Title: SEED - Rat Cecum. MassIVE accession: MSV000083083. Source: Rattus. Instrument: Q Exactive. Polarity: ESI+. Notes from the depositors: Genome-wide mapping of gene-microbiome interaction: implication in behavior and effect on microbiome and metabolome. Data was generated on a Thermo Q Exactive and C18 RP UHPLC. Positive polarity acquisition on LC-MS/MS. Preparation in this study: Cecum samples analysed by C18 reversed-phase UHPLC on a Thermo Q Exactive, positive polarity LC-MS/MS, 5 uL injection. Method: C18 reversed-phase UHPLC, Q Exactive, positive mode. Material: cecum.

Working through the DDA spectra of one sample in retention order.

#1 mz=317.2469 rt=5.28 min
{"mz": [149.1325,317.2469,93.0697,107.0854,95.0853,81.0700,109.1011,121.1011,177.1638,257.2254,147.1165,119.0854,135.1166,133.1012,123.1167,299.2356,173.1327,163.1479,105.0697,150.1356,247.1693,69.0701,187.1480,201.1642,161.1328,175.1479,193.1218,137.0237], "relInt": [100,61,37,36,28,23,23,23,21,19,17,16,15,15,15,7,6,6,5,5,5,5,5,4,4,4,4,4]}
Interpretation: Composition C21H33O2+; not identified further.
Peaks:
- 317.2469 C21H33O2+ precursor
- 257.2254 C19H29+ (C2H4O2 lost)
- 247.1693 C16H23O2+ (C5H10 lost)
- 201.1642 C15H21+ (C6H12O2 lost)
- 187.1480 C14H19+ (C7H14O2 lost)
- 177.1638 C13H21+ (C8H12O2 lost)
- 173.1327 C13H17+ (C8H16O2 lost)
- 163.1479 C12H19+ (C9H14O2 lost)
- 161.1328 C12H17+ (C9H16O2 lost)
- 149.1325 C11H17+ (C10H16O2 lost)
- 147.1165 C11H15+ (C10H18O2 lost)
- 135.1166 C10H15+ (C11H18O2 lost)
- 133.1012 C10H13+ (C11H20O2 lost)
- 123.1167 C9H15+ (C12H18O2 lost)
- 121.1011 C9H13+ (C12H20O2 lost)
- 119.0854 C9H11+ (C12H22O2 lost)
- 109.1011 C8H13+
- 107.0854 C8H11+
- 105.0697 C8H9+
- 95.0853 C7H11+
- 93.0697 C7H9+
- 81.0700 C6H9+
- 69.0701 C5H9+

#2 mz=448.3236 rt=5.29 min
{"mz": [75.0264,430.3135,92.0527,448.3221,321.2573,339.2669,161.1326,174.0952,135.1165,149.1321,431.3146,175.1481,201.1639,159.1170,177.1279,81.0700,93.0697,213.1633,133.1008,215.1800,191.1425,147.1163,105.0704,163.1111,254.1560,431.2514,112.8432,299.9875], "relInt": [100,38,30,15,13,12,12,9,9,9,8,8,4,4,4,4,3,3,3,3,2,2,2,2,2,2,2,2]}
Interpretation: Level 3: related to the [M+H-H2O]+ ion of Met-CDCA, CSCCC(NC(=O)CCC(C)C1CCC2C3C(O)CC4CC(O)CCC4(C)C3CCC12C)C(=O)O, with -C2H2O2 (-58.0055 Da). (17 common, 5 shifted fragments) Ion formula C27H46NO2S+. The formula is firmer than the structure.
Peaks:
- 448.3221 C27H46NO2S+ precursor
- 430.3135 C27H44NOS+ (H2O lost)
- 339.2669 C24H35O+ (C3H11NOS lost)
- 321.2573 C24H33+ (C3H13NO2S lost)
- 254.1560 C14H24NOS+ (C13H22O lost)
- 215.1800 C16H23+
- 213.1633 C16H21+
- 201.1639 C15H21+
- 191.1425 C13H19O+
- 177.1279 C12H17O+
- 175.1481 C13H19+
- 174.0952 C8H16NOS+
- 163.1111 C11H15O+
- 161.1326 C12H17+
- 159.1170 C12H15+
- 149.1321 C11H17+
- 147.1163 C11H15+
- 135.1165 C10H15+
- 133.1008 C10H13+
- 93.0697 C7H9+
- 92.0527 C3H10NS+
- 81.0700 C6H9+
- 75.0264 C3H7S+

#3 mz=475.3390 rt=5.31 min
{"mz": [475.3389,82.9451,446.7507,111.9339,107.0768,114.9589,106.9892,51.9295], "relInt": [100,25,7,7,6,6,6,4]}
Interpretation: Unknown.

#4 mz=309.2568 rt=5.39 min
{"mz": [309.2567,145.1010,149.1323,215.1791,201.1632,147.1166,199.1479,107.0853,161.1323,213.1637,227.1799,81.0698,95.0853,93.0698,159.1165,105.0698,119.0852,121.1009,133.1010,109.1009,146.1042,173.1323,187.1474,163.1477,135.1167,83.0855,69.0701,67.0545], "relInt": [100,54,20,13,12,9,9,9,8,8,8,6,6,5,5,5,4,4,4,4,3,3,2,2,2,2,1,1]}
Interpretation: Composition C23H33+; not identified further. Possibly formed in the source.
Peaks:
- 309.2567 C23H33+ precursor
- 227.1799 C17H23+ (C6H10 lost)
- 215.1791 C16H23+ (C7H10 lost)
- 213.1637 C16H21+ (C7H12 lost)
- 201.1632 C15H21+ (C8H12 lost)
- 199.1479 C15H19+ (C8H14 lost)
- 187.1474 C14H19+ (C9H14 lost)
- 173.1323 C13H17+ (C10H16 lost)
- 163.1477 C12H19+ (C11H14 lost)
- 161.1323 C12H17+ (C11H16 lost)
- 159.1165 C12H15+ (C11H18 lost)
- 149.1323 C11H17+ (C12H16 lost)
- 147.1166 C11H15+ (C12H18 lost)
- 145.1010 C11H13+ (C12H20 lost)
- 135.1167 C10H15+ (C13H18 lost)
- 133.1010 C10H13+ (C13H20 lost)
- 121.1009 C9H13+ (C14H20 lost)
- 119.0852 C9H11+ (C14H22 lost)
- 109.1009 C8H13+
- 107.0853 C8H11+
- 105.0698 C8H9+
- 95.0853 C7H11+
- 93.0698 C7H9+
- 81.0698 C6H9+

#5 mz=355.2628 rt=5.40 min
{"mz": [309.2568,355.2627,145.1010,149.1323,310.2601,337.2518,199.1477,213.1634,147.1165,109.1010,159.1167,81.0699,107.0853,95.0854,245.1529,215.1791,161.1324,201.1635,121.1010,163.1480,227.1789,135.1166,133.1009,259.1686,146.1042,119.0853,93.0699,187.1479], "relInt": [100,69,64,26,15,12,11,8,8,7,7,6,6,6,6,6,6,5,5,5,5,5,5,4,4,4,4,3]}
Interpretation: Composition C24H35O2+; not identified further.
Peaks:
- 355.2627 C24H35O2+ precursor
- 337.2518 C24H33O+ (H2O lost)
- 309.2568 C23H33+ (CH2O2 lost)
- 259.1686 C17H23O2+ (C7H12 lost)
- 245.1529 C16H21O2+ (C8H14 lost)
- 227.1789 C17H23+ (C7H12O2 lost)
- 215.1791 C16H23+ (C8H12O2 lost)
- 213.1634 C16H21+ (C8H14O2 lost)
- 201.1635 C15H21+ (C9H14O2 lost)
- 199.1477 C15H19+ (C9H16O2 lost)
- 163.1480 C12H19+ (C12H16O2 lost)
- 161.1324 C12H17+ (C12H18O2 lost)
- 159.1167 C12H15+ (C12H20O2 lost)
- 149.1323 C11H17+
- 147.1165 C11H15+
- 145.1010 C11H13+
- 135.1166 C10H15+
- 133.1009 C10H13+
- 121.1010 C9H13+
- 119.0853 C9H11+
- 109.1010 C8H13+
- 107.0853 C8H11+
- 95.0854 C7H11+
- 81.0699 C6H9+

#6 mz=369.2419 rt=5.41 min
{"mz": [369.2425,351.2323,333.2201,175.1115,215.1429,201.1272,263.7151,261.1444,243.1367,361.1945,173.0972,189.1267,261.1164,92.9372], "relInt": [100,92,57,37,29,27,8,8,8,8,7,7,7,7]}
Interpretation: Composition C24H33O3+; not identified further.
Peaks:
- 369.2425 C24H33O3+ precursor
- 351.2323 C24H31O2+ (H2O lost)
- 333.2201 C24H29O+ (2 H2O lost)
- 215.1429 C15H19O+ (C9H14O2 lost)
- 201.1272 C14H17O+ (C10H16O2 lost)
- 189.1267 C13H17O+ (C11H16O2 lost)
- 175.1115 C12H15O+ (C12H18O2 lost)

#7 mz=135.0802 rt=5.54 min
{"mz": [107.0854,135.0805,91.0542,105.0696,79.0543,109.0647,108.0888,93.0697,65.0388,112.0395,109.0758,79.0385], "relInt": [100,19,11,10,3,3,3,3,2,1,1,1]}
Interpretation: Composition C9H11O+; not identified further. Likely class: Benzene and substituted derivatives.
Peaks:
- 135.0805 C9H11O+ precursor
- 107.0854 C8H11+ (CO lost)
- 105.0696 C8H9+ (CH2O lost)
- 91.0542 C7H7+ (C2H4O lost)

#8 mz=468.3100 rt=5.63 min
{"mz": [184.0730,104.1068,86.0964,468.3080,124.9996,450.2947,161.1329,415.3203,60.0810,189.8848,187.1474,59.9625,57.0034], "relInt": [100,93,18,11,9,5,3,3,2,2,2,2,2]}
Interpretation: Composition C22H47NO7P+; not identified further. Likely class: Glycerophospholipids.
Peaks:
- 468.3080 C22H47NO7P+ precursor
- 184.0730 C5H15NO4P+
- 124.9996 C2H6O4P+
- 104.1068 C5H14NO+
- 86.0964 C5H12N+

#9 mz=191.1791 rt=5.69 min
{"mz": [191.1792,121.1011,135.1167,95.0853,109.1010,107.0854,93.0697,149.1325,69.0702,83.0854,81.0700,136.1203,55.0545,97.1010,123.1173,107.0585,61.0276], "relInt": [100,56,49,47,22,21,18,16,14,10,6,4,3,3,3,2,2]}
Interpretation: Composition C14H23+; not identified further.
Peaks:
- 191.1792 C14H23+ precursor
- 149.1325 C11H17+ (C3H6 lost)
- 135.1167 C10H15+ (C4H8 lost)
- 123.1173 C9H15+ (C5H8 lost)
- 121.1011 C9H13+ (C5H10 lost)
- 109.1010 C8H13+ (C6H10 lost)
- 107.0854 C8H11+ (C6H12 lost)
- 97.1010 C7H13+ (C7H10 lost)
- 95.0853 C7H11+ (C7H12 lost)
- 93.0697 C7H9+ (C7H14 lost)
- 83.0854 C6H11+ (C8H12 lost)
- 81.0700 C6H9+ (C8H14 lost)
- 69.0702 C5H9+ (C9H14 lost)
- 55.0545 C4H7+ (C10H16 lost)

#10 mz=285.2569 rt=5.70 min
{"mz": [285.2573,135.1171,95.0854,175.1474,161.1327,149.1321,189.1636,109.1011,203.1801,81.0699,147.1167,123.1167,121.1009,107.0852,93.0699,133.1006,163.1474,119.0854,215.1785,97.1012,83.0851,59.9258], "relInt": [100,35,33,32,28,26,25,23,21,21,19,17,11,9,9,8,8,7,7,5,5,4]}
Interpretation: Composition C21H33+; not identified further.
Peaks:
- 285.2573 C21H33+ precursor
- 215.1785 C16H23+ (C5H10 lost)
- 203.1801 C15H23+ (C6H10 lost)
- 189.1636 C14H21+ (C7H12 lost)
- 175.1474 C13H19+ (C8H14 lost)
- 163.1474 C12H19+ (C9H14 lost)
- 161.1327 C12H17+ (C9H16 lost)
- 149.1321 C11H17+ (C10H16 lost)
- 147.1167 C11H15+ (C10H18 lost)
- 135.1171 C10H15+ (C11H18 lost)
- 133.1006 C10H13+ (C11H20 lost)
- 123.1167 C9H15+ (C12H18 lost)
- 121.1009 C9H13+ (C12H20 lost)
- 119.0854 C9H11+ (C12H22 lost)
- 109.1011 C8H13+ (C13H20 lost)
- 107.0852 C8H11+ (C13H22 lost)
- 97.1012 C7H13+ (C14H20 lost)
- 95.0854 C7H11+ (C14H22 lost)
- 93.0699 C7H9+ (C14H24 lost)
- 83.0851 C6H11+
- 81.0699 C6H9+
Chance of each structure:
- 0.46 pregnanediol, CC(O)C1CCC2C3CCC4CC(O)CCC4(C)C3CCC12C as [M+H-2H2O]+
- 0.04 5alpha-pregnene-3beta-ol, C=CC1CCC2C3CCC4CC(O)CCC4(C)C3CCC12C as [M+H-H2O]+
- 0.50 other

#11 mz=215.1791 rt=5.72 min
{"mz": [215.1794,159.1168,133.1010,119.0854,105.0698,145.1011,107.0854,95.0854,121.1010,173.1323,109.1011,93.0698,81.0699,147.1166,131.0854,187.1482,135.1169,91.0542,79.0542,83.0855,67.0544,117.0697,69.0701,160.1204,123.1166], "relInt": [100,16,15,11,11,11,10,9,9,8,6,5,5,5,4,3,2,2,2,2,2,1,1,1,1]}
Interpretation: Composition C16H23+; not identified further.
Peaks:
- 215.1794 C16H23+ precursor
- 187.1482 C14H19+ (C2H4 lost)
- 173.1323 C13H17+ (C3H6 lost)
- 159.1168 C12H15+ (C4H8 lost)
- 147.1166 C11H15+ (C5H8 lost)
- 145.1011 C11H13+ (C5H10 lost)
- 135.1169 C10H15+ (C6H8 lost)
- 133.1010 C10H13+ (C6H10 lost)
- 131.0854 C10H11+ (C6H12 lost)
- 121.1010 C9H13+ (C7H10 lost)
- 119.0854 C9H11+ (C7H12 lost)
- 117.0697 C9H9+ (C7H14 lost)
- 109.1011 C8H13+ (C8H10 lost)
- 107.0854 C8H11+ (C8H12 lost)
- 105.0698 C8H9+ (C8H14 lost)
- 95.0854 C7H11+ (C9H12 lost)
- 93.0698 C7H9+ (C9H14 lost)
- 91.0542 C7H7+ (C9H16 lost)
- 83.0855 C6H11+ (C10H12 lost)
- 81.0699 C6H9+ (C10H14 lost)
- 79.0542 C6H7+ (C10H16 lost)
- 69.0701 C5H9+ (C11H14 lost)
- 67.0544 C5H7+ (C11H16 lost)

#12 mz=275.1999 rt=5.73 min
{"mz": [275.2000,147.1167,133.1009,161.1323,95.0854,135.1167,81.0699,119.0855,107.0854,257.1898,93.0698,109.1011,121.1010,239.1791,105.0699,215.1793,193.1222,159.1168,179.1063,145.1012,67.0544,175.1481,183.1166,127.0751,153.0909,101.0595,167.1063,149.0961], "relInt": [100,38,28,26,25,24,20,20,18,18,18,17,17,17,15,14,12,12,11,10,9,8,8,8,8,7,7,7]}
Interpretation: Composition C18H27O2+; not identified further. Likely class: Fatty Acyls.
Peaks:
- 275.2000 C18H27O2+ precursor
- 257.1898 C18H25O+ (H2O lost)
- 239.1791 C18H23+ (2 H2O lost)
- 215.1793 C16H23+ (C2H4O2 lost)
- 193.1222 C12H17O2+ (C6H10 lost)
- 179.1063 C11H15O2+ (C7H12 lost)
- 175.1481 C13H19+ (C5H8O2 lost)
- 167.1063 C10H15O2+ (C8H12 lost)
- 161.1323 C12H17+ (C6H10O2 lost)
- 159.1168 C12H15+ (C6H12O2 lost)
- 153.0909 C9H13O2+ (C9H14 lost)
- 149.0961 C10H13O+ (C8H14O lost)
- 147.1167 C11H15+ (C7H12O2 lost)
- 145.1012 C11H13+ (C7H14O2 lost)
- 135.1167 C10H15+ (C8H12O2 lost)
- 133.1009 C10H13+ (C8H14O2 lost)
- 127.0751 C7H11O2+ (C11H16 lost)
- 121.1010 C9H13+ (C9H14O2 lost)
- 119.0855 C9H11+ (C9H16O2 lost)
- 109.1011 C8H13+ (C10H14O2 lost)
- 107.0854 C8H11+ (C10H16O2 lost)
- 105.0699 C8H9+ (C10H18O2 lost)
- 101.0595 C5H9O2+ (C13H18 lost)
- 95.0854 C7H11+ (C11H16O2 lost)
- 93.0698 C7H9+ (C11H18O2 lost)
- 81.0699 C6H9+ (C12H18O2 lost)
- 67.0544 C5H7+

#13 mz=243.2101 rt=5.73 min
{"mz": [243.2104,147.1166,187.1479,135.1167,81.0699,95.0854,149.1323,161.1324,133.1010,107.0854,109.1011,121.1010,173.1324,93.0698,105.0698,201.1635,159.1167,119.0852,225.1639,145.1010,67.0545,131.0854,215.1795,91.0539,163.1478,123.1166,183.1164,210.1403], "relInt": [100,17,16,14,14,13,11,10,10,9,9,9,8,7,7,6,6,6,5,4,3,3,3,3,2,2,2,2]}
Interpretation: Composition C18H27+; not identified further.
Peaks:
- 243.2104 C18H27+ precursor
- 215.1795 C16H23+ (C2H4 lost)
- 201.1635 C15H21+ (C3H6 lost)
- 187.1479 C14H19+ (C4H8 lost)
- 173.1324 C13H17+ (C5H10 lost)
- 163.1478 C12H19+ (C6H8 lost)
- 161.1324 C12H17+ (C6H10 lost)
- 159.1167 C12H15+ (C6H12 lost)
- 149.1323 C11H17+ (C7H10 lost)
- 147.1166 C11H15+ (C7H12 lost)
- 145.1010 C11H13+ (C7H14 lost)
- 135.1167 C10H15+ (C8H12 lost)
- 133.1010 C10H13+ (C8H14 lost)
- 131.0854 C10H11+ (C8H16 lost)
- 123.1166 C9H15+ (C9H12 lost)
- 121.1010 C9H13+ (C9H14 lost)
- 119.0852 C9H11+ (C9H16 lost)
- 109.1011 C8H13+ (C10H14 lost)
- 107.0854 C8H11+ (C10H16 lost)
- 105.0698 C8H9+ (C10H18 lost)
- 95.0854 C7H11+ (C11H16 lost)
- 93.0698 C7H9+ (C11H18 lost)
- 91.0539 C7H7+ (C11H20 lost)
- 81.0699 C6H9+ (C12H18 lost)
- 67.0545 C5H7+ (C13H20 lost)

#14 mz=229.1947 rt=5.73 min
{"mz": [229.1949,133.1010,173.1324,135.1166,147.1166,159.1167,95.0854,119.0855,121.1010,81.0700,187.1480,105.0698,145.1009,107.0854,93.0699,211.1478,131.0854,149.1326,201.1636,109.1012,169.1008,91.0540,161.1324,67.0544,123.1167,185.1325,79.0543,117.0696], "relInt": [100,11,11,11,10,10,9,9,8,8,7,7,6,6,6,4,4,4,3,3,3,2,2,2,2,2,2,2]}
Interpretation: Composition C17H25+; not identified further.
Peaks:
- 229.1949 C17H25+ precursor
- 201.1636 C15H21+ (C2H4 lost)
- 187.1480 C14H19+ (C3H6 lost)
- 185.1325 C14H17+ (C3H8 lost)
- 173.1324 C13H17+ (C4H8 lost)
- 161.1324 C12H17+ (C5H8 lost)
- 159.1167 C12H15+ (C5H10 lost)
- 149.1326 C11H17+ (C6H8 lost)
- 147.1166 C11H15+ (C6H10 lost)
- 145.1009 C11H13+ (C6H12 lost)
- 135.1166 C10H15+ (C7H10 lost)
- 133.1010 C10H13+ (C7H12 lost)
- 131.0854 C10H11+ (C7H14 lost)
- 123.1167 C9H15+ (C8H10 lost)
- 121.1010 C9H13+ (C8H12 lost)
- 119.0855 C9H11+ (C8H14 lost)
- 117.0696 C9H9+ (C8H16 lost)
- 109.1012 C8H13+ (C9H12 lost)
- 107.0854 C8H11+ (C9H14 lost)
- 105.0698 C8H9+ (C9H16 lost)
- 95.0854 C7H11+ (C10H14 lost)
- 93.0699 C7H9+ (C10H16 lost)
- 91.0540 C7H7+ (C10H18 lost)
- 81.0700 C6H9+ (C11H16 lost)
- 79.0543 C6H7+ (C11H18 lost)
- 67.0544 C5H7+ (C12H18 lost)

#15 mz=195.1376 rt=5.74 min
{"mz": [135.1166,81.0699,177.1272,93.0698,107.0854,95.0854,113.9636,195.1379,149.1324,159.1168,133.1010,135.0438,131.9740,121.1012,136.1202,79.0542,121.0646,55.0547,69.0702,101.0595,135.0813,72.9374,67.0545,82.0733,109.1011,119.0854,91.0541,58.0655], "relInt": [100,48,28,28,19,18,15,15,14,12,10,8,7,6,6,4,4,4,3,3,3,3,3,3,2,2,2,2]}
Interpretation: Composition C12H19O2+; not identified further. Likely class: Lactones.
Peaks:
- 195.1379 C12H19O2+ precursor
- 177.1272 C12H17O+ (H2O lost)
- 159.1168 C12H15+ (2 H2O lost)
- 149.1324 C11H17+ (CH2O2 lost)
- 135.1166 C10H15+ (C2H4O2 lost)
- 133.1010 C10H13+ (C2H6O2 lost)
- 121.1012 C9H13+ (C3H6O2 lost)
- 121.0646 C8H9O+ (C4H10O lost)
- 107.0854 C8H11+ (C4H8O2 lost)
- 95.0854 C7H11+ (C5H8O2 lost)
- 93.0698 C7H9+ (C5H10O2 lost)
- 81.0699 C6H9+ (C6H10O2 lost)
- 79.0542 C6H7+ (C6H12O2 lost)

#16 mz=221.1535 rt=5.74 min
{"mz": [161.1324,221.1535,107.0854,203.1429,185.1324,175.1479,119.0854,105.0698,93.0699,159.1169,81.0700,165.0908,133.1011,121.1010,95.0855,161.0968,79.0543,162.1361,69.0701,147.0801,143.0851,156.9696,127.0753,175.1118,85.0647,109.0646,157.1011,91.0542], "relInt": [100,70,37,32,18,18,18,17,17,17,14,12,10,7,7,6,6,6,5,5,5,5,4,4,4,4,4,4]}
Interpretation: Composition C14H21O2+; not identified further.
Peaks:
- 221.1535 C14H21O2+ precursor
- 203.1429 C14H19O+ (H2O lost)
- 185.1324 C14H17+ (2 H2O lost)
- 175.1479 C13H19+ (CH2O2 lost)
- 175.1118 C12H15O+ (C2H6O lost)
- 165.0908 C10H13O2+ (C4H8 lost)
- 161.1324 C12H17+ (C2H4O2 lost)
- 161.0968 C11H13O+ (C3H8O lost)
- 159.1169 C12H15+ (C2H6O2 lost)
- 147.0801 C10H11O+ (C4H10O lost)
- 143.0851 C11H11+ (C3H10O2 lost)
- 133.1011 C10H13+ (C4H8O2 lost)
- 127.0753 C7H11O2+ (C7H10 lost)
- 121.1010 C9H13+ (C5H8O2 lost)
- 119.0854 C9H11+ (C5H10O2 lost)
- 107.0854 C8H11+ (C6H10O2 lost)
- 105.0698 C8H9+ (C6H12O2 lost)
- 95.0855 C7H11+ (C7H10O2 lost)
- 93.0699 C7H9+ (C7H12O2 lost)
- 85.0647 C5H9O+ (C9H12O lost)
- 81.0700 C6H9+ (C8H12O2 lost)
- 79.0543 C6H7+ (C8H14O2 lost)
- 69.0701 C5H9+ (C9H12O2 lost)

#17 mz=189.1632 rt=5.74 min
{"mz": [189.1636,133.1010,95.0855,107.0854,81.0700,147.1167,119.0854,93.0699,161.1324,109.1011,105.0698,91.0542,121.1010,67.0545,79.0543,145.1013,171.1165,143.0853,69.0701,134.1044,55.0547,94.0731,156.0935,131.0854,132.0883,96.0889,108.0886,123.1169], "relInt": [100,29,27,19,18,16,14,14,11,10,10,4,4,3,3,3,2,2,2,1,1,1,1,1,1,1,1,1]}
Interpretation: Composition C14H21+; not identified further.
Peaks:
- 189.1636 C14H21+ precursor
- 161.1324 C12H17+ (C2H4 lost)
- 147.1167 C11H15+ (C3H6 lost)
- 145.1013 C11H13+ (C3H8 lost)
- 133.1010 C10H13+ (C4H8 lost)
- 121.1010 C9H13+ (C5H8 lost)
- 119.0854 C9H11+ (C5H10 lost)
- 109.1011 C8H13+ (C6H8 lost)
- 107.0854 C8H11+ (C6H10 lost)
- 105.0698 C8H9+ (C6H12 lost)
- 95.0855 C7H11+ (C7H10 lost)
- 93.0699 C7H9+ (C7H12 lost)
- 91.0542 C7H7+ (C7H14 lost)
- 81.0700 C6H9+ (C8H12 lost)
- 79.0543 C6H7+ (C8H14 lost)
- 69.0701 C5H9+ (C9H12 lost)
- 67.0545 C5H7+ (C9H14 lost)
- 55.0547 C4H7+ (C10H14 lost)

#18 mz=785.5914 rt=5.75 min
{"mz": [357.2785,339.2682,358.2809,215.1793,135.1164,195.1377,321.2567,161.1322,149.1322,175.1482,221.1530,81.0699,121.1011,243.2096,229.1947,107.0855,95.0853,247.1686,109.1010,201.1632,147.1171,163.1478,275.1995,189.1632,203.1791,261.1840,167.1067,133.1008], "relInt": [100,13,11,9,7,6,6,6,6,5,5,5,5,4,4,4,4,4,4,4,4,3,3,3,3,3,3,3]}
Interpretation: Composition C48H81O8+; not identified further. Likely class: Steroids and steroid derivatives.
Peaks:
- 357.2785 C24H37O2+
- 339.2682 C24H35O+
- 321.2567 C24H33+
- 243.2096 C18H27+
- 229.1947 C17H25+
- 221.1530 C14H21O2+
- 215.1793 C16H23+
- 195.1377 C12H19O2+
- 175.1482 C13H19+
- 161.1322 C12H17+
- 149.1322 C11H17+
- 135.1164 C10H15+
- 121.1011 C9H13+
- 107.0855 C8H11+
- 81.0699 C6H9+
Chance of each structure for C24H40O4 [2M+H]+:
- 0.30 Deoxycholic acid, CC(CCC(=O)O)C1CCC2C3CCC4CC(O)CCC4(C)C3CC(O)C12C
- 0.13 ChenoDeoxyCholic acid, CC(CCC(=O)O)C1CCC2C3C(O)CC4CC(O)CCC4(C)C3CCC12C
- 0.05 Hyodeoxycholic acid, CC(CCC(=O)O)C1CCC2C3CC(O)C4CC(O)CCC4(C)C3CCC12C
- 0.04 CC(CCC(=O)O)C1CCC2C3CCC4CC(O)CCC4(C)C3C(O)CC12C
- 0.03 1beta,3alpha-Dihydroxy-5beta-cholan-24-oic Acid, CC(CCC(=O)O)C1CCC2C3CCC4CC(O)CC(O)C4(C)C3CCC12C
- 0.45 other

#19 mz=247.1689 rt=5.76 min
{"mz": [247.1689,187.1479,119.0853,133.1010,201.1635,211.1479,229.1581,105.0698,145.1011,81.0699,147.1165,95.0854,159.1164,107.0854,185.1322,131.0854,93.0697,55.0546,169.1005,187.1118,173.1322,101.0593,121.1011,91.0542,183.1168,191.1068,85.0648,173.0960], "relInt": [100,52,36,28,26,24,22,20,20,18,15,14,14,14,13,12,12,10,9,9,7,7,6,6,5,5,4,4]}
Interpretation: Composition C16H23O2+; not identified further. Possibly formed in the source.
Peaks:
- 247.1689 C16H23O2+ precursor
- 229.1581 C16H21O+ (H2O lost)
- 211.1479 C16H19+ (2 H2O lost)
- 201.1635 C15H21+ (CH2O2 lost)
- 191.1068 C12H15O2+ (C4H8 lost)
- 187.1479 C14H19+ (C2H4O2 lost)
- 187.1118 C13H15O+ (C3H8O lost)
- 185.1322 C14H17+ (C2H6O2 lost)
- 183.1168 C14H15+ (C2H8O2 lost)
- 173.1322 C13H17+ (C3H6O2 lost)
- 173.0960 C12H13O+ (C4H10O lost)
- 169.1005 C13H13+ (C3H10O2 lost)
- 159.1164 C12H15+ (C4H8O2 lost)
- 147.1165 C11H15+ (C5H8O2 lost)
- 145.1011 C11H13+ (C5H10O2 lost)
- 133.1010 C10H13+ (C6H10O2 lost)
- 131.0854 C10H11+ (C6H12O2 lost)
- 121.1011 C9H13+ (C7H10O2 lost)
- 119.0853 C9H11+ (C7H12O2 lost)
- 107.0854 C8H11+ (C8H12O2 lost)
- 105.0698 C8H9+ (C8H14O2 lost)
- 101.0593 C5H9O2+ (C11H14 lost)
- 95.0854 C7H11+ (C9H12O2 lost)
- 93.0697 C7H9+ (C9H14O2 lost)
- 91.0542 C7H7+ (C9H16O2 lost)
- 85.0648 C5H9O+ (C11H14O lost)
- 81.0699 C6H9+ (C10H14O2 lost)
- 55.0546 C4H7+ (C12H16O2 lost)

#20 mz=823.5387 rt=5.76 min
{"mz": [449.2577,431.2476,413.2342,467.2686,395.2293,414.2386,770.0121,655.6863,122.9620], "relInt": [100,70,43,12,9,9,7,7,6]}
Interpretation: No confident match or formula.

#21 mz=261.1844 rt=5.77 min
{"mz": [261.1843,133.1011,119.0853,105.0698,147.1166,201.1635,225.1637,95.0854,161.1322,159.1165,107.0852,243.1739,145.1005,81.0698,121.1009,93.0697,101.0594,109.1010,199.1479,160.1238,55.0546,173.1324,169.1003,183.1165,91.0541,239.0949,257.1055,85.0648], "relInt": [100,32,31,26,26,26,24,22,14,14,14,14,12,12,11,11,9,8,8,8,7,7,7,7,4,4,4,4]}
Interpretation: Composition C17H25O2+; not identified further. Possibly formed in the source.
Peaks:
- 261.1843 C17H25O2+ precursor
- 243.1739 C17H23O+ (H2O lost)
- 225.1637 C17H21+ (2 H2O lost)
- 201.1635 C15H21+ (C2H4O2 lost)
- 199.1479 C15H19+ (C2H6O2 lost)
- 183.1165 C14H15+ (C3H10O2 lost)
- 173.1324 C13H17+ (C4H8O2 lost)
- 161.1322 C12H17+ (C5H8O2 lost)
- 160.1238 C12H16+•
- 159.1165 C12H15+ (C5H10O2 lost)
- 147.1166 C11H15+ (C6H10O2 lost)
- 145.1005 C11H13+ (C6H12O2 lost)
- 133.1011 C10H13+ (C7H12O2 lost)
- 121.1009 C9H13+ (C8H12O2 lost)
- 119.0853 C9H11+ (C8H14O2 lost)
- 109.1010 C8H13+ (C9H12O2 lost)
- 107.0852 C8H11+ (C9H14O2 lost)
- 105.0698 C8H9+ (C9H16O2 lost)
- 101.0594 C5H9O2+ (C12H16 lost)
- 95.0854 C7H11+ (C10H14O2 lost)
- 93.0697 C7H9+ (C10H16O2 lost)
- 91.0541 C7H7+ (C10H18O2 lost)
- 85.0648 C5H9O+ (C12H16O lost)
- 81.0698 C6H9+ (C11H16O2 lost)
- 55.0546 C4H7+

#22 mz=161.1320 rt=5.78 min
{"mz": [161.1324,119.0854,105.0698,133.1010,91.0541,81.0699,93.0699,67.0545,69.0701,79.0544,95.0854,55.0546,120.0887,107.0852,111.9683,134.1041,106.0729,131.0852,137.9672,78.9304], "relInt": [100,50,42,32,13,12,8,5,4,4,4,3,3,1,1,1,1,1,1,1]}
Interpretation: Composition C12H17+; not identified further.
Peaks:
- 161.1324 C12H17+ precursor
- 133.1010 C10H13+ (C2H4 lost)
- 119.0854 C9H11+ (C3H6 lost)
- 105.0698 C8H9+ (C4H8 lost)
- 95.0854 C7H11+ (C5H6 lost)
- 93.0699 C7H9+ (C5H8 lost)
- 91.0541 C7H7+ (C5H10 lost)
- 81.0699 C6H9+ (C6H8 lost)
- 79.0544 C6H7+ (C6H10 lost)
- 69.0701 C5H9+ (C7H8 lost)
- 67.0545 C5H7+ (C7H10 lost)
- 55.0546 C4H7+ (C8H10 lost)
